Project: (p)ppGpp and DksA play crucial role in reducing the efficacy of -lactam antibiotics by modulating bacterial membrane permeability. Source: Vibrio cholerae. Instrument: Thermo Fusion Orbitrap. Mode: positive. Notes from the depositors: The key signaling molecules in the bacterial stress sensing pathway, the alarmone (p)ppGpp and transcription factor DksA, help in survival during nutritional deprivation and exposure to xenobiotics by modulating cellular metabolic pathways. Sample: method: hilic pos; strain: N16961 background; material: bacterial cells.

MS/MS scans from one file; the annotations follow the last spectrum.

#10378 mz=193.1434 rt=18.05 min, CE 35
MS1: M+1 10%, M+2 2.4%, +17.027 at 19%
59.0495 (999) [C3H7O+ loss of C6H14O3]
#10384 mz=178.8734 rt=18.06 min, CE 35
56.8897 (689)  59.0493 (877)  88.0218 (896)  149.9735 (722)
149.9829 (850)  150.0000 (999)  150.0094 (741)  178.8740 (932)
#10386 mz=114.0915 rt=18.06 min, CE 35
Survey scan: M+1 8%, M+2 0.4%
55.0544 (14) [C4H7+ loss of C2H5NO]  67.0546 (24) [C5H7+ loss of CH5NO]  68.0497 (13) [C4H6N+ loss of C2H6O]  69.0703 (119) [C5H9+ loss of CH3NO]
70.0654 (8) [C4H8N+ loss of C2H4O]  71.0857 (7) [C5H11+ loss of HNCO]  72.0810 (13) [C4H10N+ loss of C2H2O]  79.0546 (161) [C6H7+ loss of H2O + NH3]
81.0575 (6)  84.0811 (7) [C5H10N+ loss of CH2O]  86.0968 (10) [C5H12N+ loss of CO]  95.0494 (18)
96.0812 (83) [C6H10N+ loss of H2O]  97.0652 (25) [C6H9O+ loss of NH3]  114.0919 (999) [C6H12NO+ (precursor)]
#10401 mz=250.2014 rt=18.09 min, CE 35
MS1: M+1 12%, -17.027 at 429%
57.0338 (999) [C3H5O+ loss of C9H23NO3]  59.0496 (311) [C3H7O+ loss of C9H21NO3]  59.0508 (63)  71.1045 (57)
94.9299 (72)  99.0807 (112) [C6H11O+ loss of C6H17NO3]  149.9705 (60)  149.9795 (59)
149.9966 (89)  150.0138 (67)  150.0306 (64)  157.1229 (157) [C9H17O2+ loss of C3H11NO2]
176.8756 (212)  240.2931 (59)
#10406 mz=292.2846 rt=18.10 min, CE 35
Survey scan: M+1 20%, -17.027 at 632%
57.0702 (461) [C4H9+]  59.0495 (999) [C3H7O+]  71.0859 (555) [C5H11+]  85.1016 (421) [C6H13+]
117.0916 (153) [C6H13O2+ loss of C10H25NO]  135.1021 (95) [C6H15O3+ loss of C10H23N]
#10411 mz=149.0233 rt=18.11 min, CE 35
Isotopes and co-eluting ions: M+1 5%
65.0388 (616) [C5H5+ loss of C3O3]  67.0120 (153)  77.9520 (171)  149.0236 (999) [C8H5O3+ (precursor)]
#10420 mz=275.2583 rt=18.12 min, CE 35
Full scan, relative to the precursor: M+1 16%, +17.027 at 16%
57.0702 (303) [C4H9+]  59.0495 (999) [C3H7O+]  69.0700 (44) [C5H9+]  71.0859 (611) [C5H11+]
85.1016 (497) [C6H13+ loss of C10H22O3]  117.0914 (80) [C6H13O2+ loss of C10H22O]
#10421 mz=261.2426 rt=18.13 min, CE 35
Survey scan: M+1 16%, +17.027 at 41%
57.0702 (329) [C4H9+]  59.0495 (999) [C3H7O+]  71.0859 (303) [C5H11+ loss of C10H22O3]  85.1016 (178) [C6H13+ loss of C9H20O3]
103.0758 (357) [C5H11O2+ loss of C10H22O]  112.8961 (178)
#10423 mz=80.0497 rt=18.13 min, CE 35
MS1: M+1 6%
53.0389 (90) [C4H5+ loss of HCN]  63.9980 (25)  80.0499 (999) [C5H6N+ (precursor)]
#10428 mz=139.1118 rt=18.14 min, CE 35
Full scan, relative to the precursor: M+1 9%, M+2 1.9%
57.0702 (61)  69.0339 (999) [C4H5O+ loss of C5H10]  79.0545 (79) [C6H7+ loss of C3H8O]  83.0494 (102) [C5H7O+ loss of C4H8]
93.0450 (57)  93.0703 (65) [C7H9+ loss of C2H6O]  94.9299 (101)  97.0650 (61) [C6H9O+ loss of C3H6]
121.1018 (64) [C9H13+ loss of H2O]  128.1586 (56)  139.1123 (765) [C9H15O+ (precursor)]
#10437 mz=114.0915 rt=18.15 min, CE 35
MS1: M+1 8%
55.0544 (13) [C4H7+ loss of C2H5NO]  67.0546 (25) [C5H7+ loss of CH5NO]  68.0497 (19) [C4H6N+ loss of C2H6O]  69.0703 (126) [C5H9+ loss of CH3NO]
70.0654 (6) [C4H8N+ loss of C2H4O]  71.0496 (6) [C4H7O+ loss of C2H5N]  71.0858 (10) [C5H11+ loss of HNCO]  72.0810 (15) [C4H10N+ loss of C2H2O]
79.0546 (148) [C6H7+ loss of H2O + NH3]  86.0966 (14) [C5H12N+ loss of CO]  95.0493 (20)  96.0812 (73) [C6H10N+ loss of H2O]
97.0651 (28) [C6H9O+ loss of NH3]  114.0918 (999) [C6H12NO+ (precursor)]
#10457 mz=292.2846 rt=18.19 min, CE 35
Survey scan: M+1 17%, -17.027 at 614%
57.0702 (454) [C4H9+]  59.0495 (999) [C3H7O+]  71.0859 (506) [C5H11+]  85.1016 (443) [C6H13+]
117.0915 (134) [C6H13O2+ loss of C10H25NO]  135.1019 (83) [C6H15O3+ loss of C10H23N]
#10459 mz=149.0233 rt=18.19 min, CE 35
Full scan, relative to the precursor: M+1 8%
65.0389 (906) [C5H5+ loss of C3O3]  70.0052 (197)  100.0410 (203)  102.9120 (218)
115.8572 (189)  121.0289 (319) [C7H5O2+ loss of CO]  149.0239 (999) [C8H5O3+ (precursor)]
#10471 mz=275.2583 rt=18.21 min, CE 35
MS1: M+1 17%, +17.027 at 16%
57.0702 (346) [C4H9+]  59.0495 (999) [C3H7O+]  69.0701 (43) [C5H9+]  71.0859 (638) [C5H11+]
85.1016 (513) [C6H13+ loss of C10H22O3]  117.0913 (78) [C6H13O2+ loss of C10H22O]
#10472 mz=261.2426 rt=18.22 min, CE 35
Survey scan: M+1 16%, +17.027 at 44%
57.0702 (407) [C4H9+]  59.0495 (999) [C3H7O+]  71.0859 (291) [C5H11+ loss of C10H22O3]  85.1017 (220) [C6H13+ loss of C9H20O3]
103.0758 (342) [C5H11O2+ loss of C10H22O]  112.8963 (133)
#10476 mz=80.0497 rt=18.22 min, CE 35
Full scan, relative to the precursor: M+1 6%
53.0389 (83) [C4H5+ loss of HCN]  63.9979 (29)  80.0499 (999) [C5H6N+ (precursor)]
#10479 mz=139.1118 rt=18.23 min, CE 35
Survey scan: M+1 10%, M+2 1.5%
57.0701 (73) [C4H9+ loss of C5H6O]  67.0544 (80) [C5H7+ loss of C4H8O]  69.0339 (994) [C4H5O+ loss of C5H10]  83.0493 (187) [C5H7O+ loss of C4H8]
93.0703 (72) [C7H9+ loss of C2H6O]  94.9299 (118)  95.0496 (97) [C6H7O+ loss of C3H8]  97.0649 (168) [C6H9O+ loss of C3H6]
121.0400 (136)  139.1122 (999) [C9H15O+ (precursor)]
#10488 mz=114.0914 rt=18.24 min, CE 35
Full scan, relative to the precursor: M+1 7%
55.0181 (9) [C3H3O+ loss of C3H9N]  55.0544 (16) [C4H7+ loss of C2H5NO]  67.0545 (22) [C5H7+ loss of CH5NO]  68.0497 (13) [C4H6N+ loss of C2H6O]
69.0702 (133) [C5H9+ loss of CH3NO]  70.0653 (7) [C4H8N+ loss of C2H4O]  71.0493 (7) [C4H7O+ loss of C2H5N]  71.0857 (11) [C5H11+ loss of HNCO]
72.0810 (16) [C4H10N+ loss of C2H2O]  79.0546 (153) [C6H7+ loss of H2O + NH3]  86.0967 (13) [C5H12N+ loss of CO]  95.0494 (18)
96.0812 (77) [C6H10N+ loss of H2O]  97.0653 (29) [C6H9O+ loss of NH3]  105.0450 (7)  114.0918 (999) [C6H12NO+ (precursor)]
#10508 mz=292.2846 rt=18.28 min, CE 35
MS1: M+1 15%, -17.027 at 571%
57.0702 (398) [C4H9+]  59.0495 (999) [C3H7O+]  71.0859 (481) [C5H11+]  85.1016 (411) [C6H13+]
117.0914 (135) [C6H13O2+ loss of C10H25NO]  135.1020 (77) [C6H15O3+ loss of C10H23N]
#10522 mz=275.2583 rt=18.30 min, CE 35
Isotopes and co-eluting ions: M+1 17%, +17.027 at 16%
57.0702 (278) [C4H9+]  59.0495 (999) [C3H7O+]  71.0859 (602) [C5H11+]  85.1016 (528) [C6H13+ loss of C10H22O3]
117.0916 (70) [C6H13O2+ loss of C10H22O]
#10523 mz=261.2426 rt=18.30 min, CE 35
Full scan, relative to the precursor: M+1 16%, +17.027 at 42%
57.0702 (324) [C4H9+]  59.0495 (999) [C3H7O+]  71.0859 (230) [C5H11+ loss of C10H22O3]  85.1016 (178) [C6H13+ loss of C9H20O3]
103.0758 (297) [C5H11O2+ loss of C10H22O]  112.8962 (128)
#10525 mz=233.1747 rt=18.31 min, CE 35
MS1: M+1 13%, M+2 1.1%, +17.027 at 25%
50.9773 (58)  57.0338 (999) [C3H5O+ loss of C9H20O3]  59.0493 (299) [C3H7O+ loss of C9H18O3]  81.0699 (95) [C6H9+ loss of C6H16O4]

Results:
10378 (193.1434): Composition C9H21O4+; not identified further.
Ranked candidates for C9H20O4 [M+H]+: 3-[3-(3-hydroxypropoxy)propoxy]propan-1-ol, OCCCOCCCOCCCO (14%) | CC(CO)OCCCOCCCO (in silico) (5%) | CCOCCC(OCC)OCCO (in silico) (4%) | 2-[2-(1-hydroxypropan-2-yloxy)propoxy]propan-1-ol, CC(CO)OCC(C)OC(C)CO (3%) | none of these (74%)
10384 (178.8734): Unassigned.
10386 (114.0915): Composition C6H12NO+; not identified further.
10401 (250.2014): Composition C12H28NO4+; not identified further. Another ion of the same compound would help confirm this.
10406 (292.2846): C16H38NO3+; most likely C16H34O3 as [M+NH4]+. No structure assigned.
10411 (149.0233): Composition C8H5O3+; not identified further.
10420 (275.2583): C16H35O3+; most likely C16H34O3 as [M+H]+. No structure assigned.
Ranked candidates for C16H34O3 [M+H]+: 1-(1-decoxypropan-2-yloxy)propan-2-ol, CCCCCCCCCCOCC(C)OCC(C)O (11%) | CC(C)CCCC(C)CCOCC(C)OCC(C)O (in silico) (8%) | none of these (81%)
10421 (261.2426): C15H33O3+; most likely C15H32O3 as [M+H]+. No structure assigned. Class: Organooxygen compounds.
Ranked candidates for C15H32O3 [M+H]+: 1-[2-(2-methoxyethoxy)ethoxy]decane, CCCCCCCCCCOCCOCCOC (45%) | none of these (55%)
10423 (80.0497): Composition C5H6N+; not identified further.
10428 (139.1118): Formula C9H14O, ion [M+H]+. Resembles Isophorone (CC1=CC(=O)CC(C)(C)C1) but not peak for peak; possibly an isomer. Compound class: Organooxygen compounds.
10437 (114.0915): Composition C6H12NO+; not identified further.
10457 (292.2846): C16H38NO3+; most likely C16H34O3 as [M+NH4]+. No structure assigned.
10459 (149.0233): Composition C8H5O3+; not identified further.
10471 (275.2583): C16H35O3+; most likely C16H34O3 as [M+H]+. No structure assigned.
Ranked candidates for C16H34O3 [M+H]+: 1-(1-decoxypropan-2-yloxy)propan-2-ol, CCCCCCCCCCOCC(C)OCC(C)O (11%) | CC(C)CCCC(C)CCOCC(C)OCC(C)O (in silico) (8%) | none of these (81%)
10472 (261.2426): C15H33O3+; most likely C15H32O3 as [M+H]+. No structure assigned. Class: Organooxygen compounds.
Ranked candidates for C15H32O3 [M+H]+: 1-[2-(2-methoxyethoxy)ethoxy]decane, CCCCCCCCCCOCCOCCOC (45%) | none of these (55%)
10476 (80.0497): Composition C5H6N+; not identified further. May be an in-source fragment.
10479 (139.1118): Composition C9H15O+; not identified further.
10488 (114.0914): Composition C6H12NO+; not identified further.
10508 (292.2846): C16H38NO3+; most likely C16H34O3 as [M+NH4]+. No structure assigned.
10522 (275.2583): C16H35O3+; most likely C16H34O3 as [M+H]+. No structure assigned.
Ranked candidates for C16H34O3 [M+H]+: 1-(1-decoxypropan-2-yloxy)propan-2-ol, CCCCCCCCCCOCC(C)OCC(C)O (11%) | CC(C)CCCC(C)CCOCC(C)OCC(C)O (in silico) (8%) | none of these (81%)
10523 (261.2426): C15H33O3+; most likely C15H32O3 as [M+H]+. No structure assigned. Class: Organooxygen compounds.
Ranked candidates for C15H32O3 [M+H]+: 1-[2-(2-methoxyethoxy)ethoxy]decane, CCCCCCCCCCOCCOCCOC (45%) | none of these (55%)
10525 (233.1747): Composition C12H25O4+; not identified further.
Ranked candidates: C=CCOCC(C)OCC(C)OCC(C)O as [M+H]+ (5%) | Tetrapropylene glycol, CC(O)COC(C)COC(C)COC(C)CO as [M+H-H2O]+ (5%) | none of these (90%)
